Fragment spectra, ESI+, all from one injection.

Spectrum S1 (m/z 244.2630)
S, > 50 %	244.263 [C15H34NO+ precursor]
M, 10–50 %	57.070 [C4H9+] 62.060 [C2H8NO+] 71.085 [C5H11+]
W, ≤ 10 %	85.101 [C6H13+] 97.101 [C7H13+] 114.055 125.096 132.065 157.101 168.055 185.132 199.147 227.144
Annotation: C15H34NO+; most likely C15H33NO as [M+H]+. No structure assigned. RT 5.4 min.
Possible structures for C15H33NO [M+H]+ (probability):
- 2-(tridecan-2-ylamino)ethanol, CCCCCCCCCCCC(C)NCCO (0.15)
- none of these (0.85)

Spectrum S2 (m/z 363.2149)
S, > 50 %	123.044 [C7H7O2+] 203.106 [C13H15O2+] 345.204 [C21H29O4+] 363.216 [C21H31O5+ precursor]
M, 10–50 %	81.070 [C6H9+] 95.085 [C7H11+] 107.085 [C8H11+] 109.101 [C8H13+] 159.080 [C11H11O+] 175.148 [C13H19+] 223.168 [C14H23O2+] 299.200 [C20H27O2+] 309.184 [C21H25O2+] 327.195 [C21H27O3+]
Annotation: C21H31O5+; most likely C21H30O5 as [M+H]+. No structure assigned. RT 5.4 min.
Possible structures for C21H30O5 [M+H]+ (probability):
- Tricycloalternarene K, CC(CCCC(C)C1=CCC2(C)OC3=C(CC12)C(=O)CCC3O)C(=O)O (0.08)
- CC(CCCC(C)C1=CCC2(C)OC3=C(CC12)C(=O)C(O)CC3)C(=O)O (0.03)
- none of these (0.89)

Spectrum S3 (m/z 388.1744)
S, > 50 %	272.127 [C16H18NO3+]
M, 10–50 %	99.044 [C5H7O2+] 198.054 [C12H8NO2+] 216.065 [C12H10NO3+] 254.117 [C16H16NO2+] 273.131 370.164 [C21H24NO5+] 388.174 [C21H26NO6+ precursor]
W, ≤ 10 %	95.085 [C7H11+] 123.080 [C8H11O+] 132.044 [C8H6NO+] 226.122 [C15H16NO+] 236.106 [C16H14NO+] 244.133 [C15H18NO2+]
Annotation: C21H26NO6+; most likely C21H25NO6 as [M+H]+. No structure assigned. RT 5.4 min.

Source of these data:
Species: Alternaria
Mass spectrometer: Q Exactive
Preparation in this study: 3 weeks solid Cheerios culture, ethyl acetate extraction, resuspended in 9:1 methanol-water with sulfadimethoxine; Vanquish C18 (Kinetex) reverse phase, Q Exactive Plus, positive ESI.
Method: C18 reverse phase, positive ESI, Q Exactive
Time: 3 weeks
Extract: ethyl acetate
Material: fungal culture extract
Dataset: Chemical and Genetic Fungal Diversity
